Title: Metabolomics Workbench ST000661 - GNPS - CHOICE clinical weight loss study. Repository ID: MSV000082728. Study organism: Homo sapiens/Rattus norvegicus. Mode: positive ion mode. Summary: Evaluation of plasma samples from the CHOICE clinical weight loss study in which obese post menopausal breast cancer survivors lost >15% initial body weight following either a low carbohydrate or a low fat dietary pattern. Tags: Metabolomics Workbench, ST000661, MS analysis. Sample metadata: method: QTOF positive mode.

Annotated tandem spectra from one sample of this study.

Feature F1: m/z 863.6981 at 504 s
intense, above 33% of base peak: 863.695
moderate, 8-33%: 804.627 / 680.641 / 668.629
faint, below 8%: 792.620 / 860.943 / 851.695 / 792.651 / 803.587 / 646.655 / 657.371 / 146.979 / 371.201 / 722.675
C49H97N2NaO6P+; most likely C49H97N2O6P as [M+Na]+. No structure assigned. Class: Sphingolipids.
Annotated peaks: 863.695 precursor | 804.627 C46H88NNaO6P+ (C3H9N lost) | 792.620 C45H88NNaO6P+ (C4H9N lost) | 668.629 C43H83NNaO2+

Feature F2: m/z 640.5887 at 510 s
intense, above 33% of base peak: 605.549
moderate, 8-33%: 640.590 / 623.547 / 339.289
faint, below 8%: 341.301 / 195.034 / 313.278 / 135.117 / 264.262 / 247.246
C39H78NO5+; most likely C39H74O5 as [M+NH4]+. No structure assigned. Class: Glycerolipids.
Annotated peaks: 640.590 precursor | 605.549 C39H73O4+ (H2O + NH3 lost) | 339.289 C21H39O3+

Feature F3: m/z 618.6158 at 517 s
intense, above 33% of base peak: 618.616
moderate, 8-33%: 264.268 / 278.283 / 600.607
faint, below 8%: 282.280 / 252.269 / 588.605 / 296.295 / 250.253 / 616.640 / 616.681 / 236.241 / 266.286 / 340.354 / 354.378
Level 3: Cer 41:1;O2 | C41H81NO3 | [M+H-H2O]+.
Annotated peaks: 618.616 precursor | 600.607 C41H78NO+ (H2O lost) | 296.295 C19H38NO+ | 282.280 C18H36NO+ | 278.283 C19H36N+ | 264.268 C18H34N+ | 252.269 C17H34N+ | 250.253 C17H32N+

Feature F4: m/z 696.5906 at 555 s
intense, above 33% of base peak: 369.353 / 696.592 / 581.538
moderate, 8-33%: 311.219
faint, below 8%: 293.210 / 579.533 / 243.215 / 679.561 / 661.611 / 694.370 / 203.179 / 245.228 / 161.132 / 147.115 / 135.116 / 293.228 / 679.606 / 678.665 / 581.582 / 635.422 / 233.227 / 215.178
The ion is C45H78NO4+. Class: Steroids and steroid derivatives.
Annotated peaks: 696.592 precursor | 579.533 C37H71O4+ | 369.353 C27H45+

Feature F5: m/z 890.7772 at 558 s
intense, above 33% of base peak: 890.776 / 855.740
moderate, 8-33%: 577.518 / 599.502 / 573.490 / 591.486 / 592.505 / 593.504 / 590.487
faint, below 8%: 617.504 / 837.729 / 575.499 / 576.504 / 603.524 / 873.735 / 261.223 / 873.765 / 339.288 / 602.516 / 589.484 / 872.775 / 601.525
C55H104NO7+; most likely C55H100O7 as [M+NH4]+. No structure assigned. Class: Glycerolipids.
Annotated peaks: 890.776 precursor | 855.740 C55H99O6+ (H2O + NH3 lost) | 837.729 C55H97O5+ (2 H2O + NH3 lost) | 617.504 C38H67NO5+• | 592.505 C37H68O5+• | 591.486 C36H65NO5+• | 577.518 C37H69O4+ | 573.490 C37H65O4+

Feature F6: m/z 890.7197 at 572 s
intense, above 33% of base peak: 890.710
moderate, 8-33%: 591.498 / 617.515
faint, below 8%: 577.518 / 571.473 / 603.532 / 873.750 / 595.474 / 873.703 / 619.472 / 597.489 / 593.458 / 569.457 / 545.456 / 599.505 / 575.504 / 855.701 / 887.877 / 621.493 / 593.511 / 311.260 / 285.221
Formula C57H92O6 ([M+NH4]+), rings plus double bonds: 12. No structure assigned.
Annotated peaks: 619.472 C41H63O4+ | 617.515 C39H69O5+ | 603.532 C39H71O4+ | 599.505 C39H67O4+ | 597.489 C39H65O4+ | 595.474 C39H63O4+ | 593.458 C39H61O4+ | 591.498 C37H67O5+ | 577.518 C37H69O4+ | 571.473 C37H63O4+ | 569.457 C37H61O4+ | 545.456 C35H61O4+

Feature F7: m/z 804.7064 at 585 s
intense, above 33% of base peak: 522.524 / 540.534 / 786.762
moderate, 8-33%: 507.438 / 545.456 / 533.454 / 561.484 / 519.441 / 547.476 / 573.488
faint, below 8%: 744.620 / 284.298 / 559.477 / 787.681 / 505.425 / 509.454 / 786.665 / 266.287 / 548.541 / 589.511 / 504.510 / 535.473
The ion is C50H94NO6+. Class: Glycerolipids.
Annotated peaks: 787.681 C50H91O6+ (NH3 lost) | 573.488 C37H65O4+ | 548.541 C36H70NO2+ | 545.456 C35H61O4+ | 540.534 C34H70NO3+ | 535.473 C34H63O4+ | 533.454 C34H61O4+ | 522.524 C34H68NO2+ | 519.441 C33H59O4+ | 507.438 C32H59O4+ | 505.425 C32H57O4+

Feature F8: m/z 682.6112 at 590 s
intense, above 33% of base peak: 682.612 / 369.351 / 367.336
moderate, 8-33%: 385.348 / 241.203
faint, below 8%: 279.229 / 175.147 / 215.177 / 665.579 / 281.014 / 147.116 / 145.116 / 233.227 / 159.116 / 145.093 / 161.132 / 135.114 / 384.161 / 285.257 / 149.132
[M+NH4]+ of CE 18:2;O, C45H76O3.
Annotated peaks: 682.612 precursor | 385.348 C27H45O+ | 369.351 C27H45+ | 367.336 C27H43+ | 159.116 C12H15+ | 147.116 C11H15+

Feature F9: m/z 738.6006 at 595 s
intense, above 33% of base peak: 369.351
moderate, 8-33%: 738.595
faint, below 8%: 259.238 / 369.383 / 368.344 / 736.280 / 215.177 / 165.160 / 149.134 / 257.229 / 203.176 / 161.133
C47H80NO5+; most likely C47H76O5 as [M+NH4]+. No structure assigned. Class: Steroids and steroid derivatives.
Annotated peaks: 738.595 precursor | 369.351 C27H45+
Chance of each structure for C47H76O5 [M+NH4]+: 14% CCCCCC(O)C=CC1C(O)CC(=O)C1CC=CCCCC(=O)OC1CCC2(C)C(=CCC3C2CCC2(C)C(C(C)CCCC(C)C)CCC32)C1 | 86% other

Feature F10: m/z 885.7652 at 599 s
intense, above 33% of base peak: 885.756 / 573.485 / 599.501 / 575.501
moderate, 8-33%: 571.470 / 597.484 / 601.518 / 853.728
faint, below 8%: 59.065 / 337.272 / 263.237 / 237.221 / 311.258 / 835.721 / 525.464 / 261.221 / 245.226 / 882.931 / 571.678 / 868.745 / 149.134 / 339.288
The ion is C55H101N2O6+. Another ion of the same compound would help confirm this.
Annotated peaks: 885.756 precursor | 601.518 C39H69O4+ | 597.484 C34H65N2O6+ | 337.272 C21H37O3+ | 311.258 C19H35O3+ | 263.237 C18H31O+ | 261.221 C18H29O+ | 245.226 C18H29+ | 237.221 C16H29O+

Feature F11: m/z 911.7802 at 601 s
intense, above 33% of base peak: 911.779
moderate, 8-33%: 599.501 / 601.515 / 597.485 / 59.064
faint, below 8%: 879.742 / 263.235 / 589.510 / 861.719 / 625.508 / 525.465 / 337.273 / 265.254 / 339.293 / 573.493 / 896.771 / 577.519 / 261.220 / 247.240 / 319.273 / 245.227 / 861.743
The ion is C57H103N2O6+. Another ion of the same compound would help confirm this.
Annotated peaks: 911.779 precursor | 601.515 C34H69N2O6+ | 577.519 C37H69O4+ | 525.465 C36H61O2+ | 337.273 C21H37O3+

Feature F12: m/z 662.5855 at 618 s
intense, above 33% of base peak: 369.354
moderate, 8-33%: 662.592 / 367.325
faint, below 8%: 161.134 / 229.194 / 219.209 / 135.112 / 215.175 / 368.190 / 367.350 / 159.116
Fragments are those of a cholesteryl ester. Mass fits CE 18:4, C45H72O2, as [M+NH4]+. Double-bond position and branching are not determined.
Annotated peaks: 662.592 precursor | 367.325 C26H41N+•

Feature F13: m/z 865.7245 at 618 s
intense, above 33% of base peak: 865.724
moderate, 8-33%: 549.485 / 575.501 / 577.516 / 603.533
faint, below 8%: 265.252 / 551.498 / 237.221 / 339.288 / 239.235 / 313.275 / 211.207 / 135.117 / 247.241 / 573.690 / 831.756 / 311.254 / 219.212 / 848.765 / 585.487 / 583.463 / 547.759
Ion formula probably C54H98NaO6+.
Annotated peaks: 865.724 precursor | 313.275 C19H37O3+ | 265.252 C18H33O+ | 247.241 C18H31+ | 237.221 C16H29O+ | 135.117 C10H15+

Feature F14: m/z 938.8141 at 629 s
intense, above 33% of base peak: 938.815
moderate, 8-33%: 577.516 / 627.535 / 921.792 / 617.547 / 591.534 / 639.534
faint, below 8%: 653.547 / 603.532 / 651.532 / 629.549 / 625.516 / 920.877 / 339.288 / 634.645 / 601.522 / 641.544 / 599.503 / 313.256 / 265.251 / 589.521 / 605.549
Level 3: TG 57:6 | C60H104O6 | [M+NH4]+. Sum composition; the individual chains are not resolved.
Annotated peaks: 938.815 precursor | 921.792 C60H105O6+ (NH3 lost) | 653.547 C43H73O4+ | 651.532 C43H71O4+ | 639.534 C42H71O4+ | 629.549 C41H73O4+ | 627.535 C41H71O4+ | 625.516 C41H69O4+ | 605.549 C39H73O4+ | 603.532 C39H71O4+ | 599.503 C39H67O4+ | 591.534 C38H71O4+ | 339.288 C21H39O3+

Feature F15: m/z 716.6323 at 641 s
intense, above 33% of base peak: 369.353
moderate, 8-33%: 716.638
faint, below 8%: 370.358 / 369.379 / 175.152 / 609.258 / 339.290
Lipid: CE 22:5 (C49H78O2, [M+NH4]+). The chain is known only by its carbons and double bonds.

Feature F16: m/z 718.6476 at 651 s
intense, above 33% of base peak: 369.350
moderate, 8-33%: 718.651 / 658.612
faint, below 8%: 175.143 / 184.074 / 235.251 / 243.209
cholesteryl ester; CE 22:4; C49H80O2; [M+NH4]+. Double-bond position and branching are not determined.
Annotated peaks: 718.651 precursor | 369.350 C27H45+

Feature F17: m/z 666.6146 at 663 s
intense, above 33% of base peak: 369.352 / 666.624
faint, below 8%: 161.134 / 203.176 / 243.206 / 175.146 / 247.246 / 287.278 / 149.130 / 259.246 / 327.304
Fragments are those of a cholesteryl ester. Mass fits CE 18:2, C45H76O2, as [M+NH4]+.
Annotated peaks: 666.624 precursor | 369.352 C27H45+
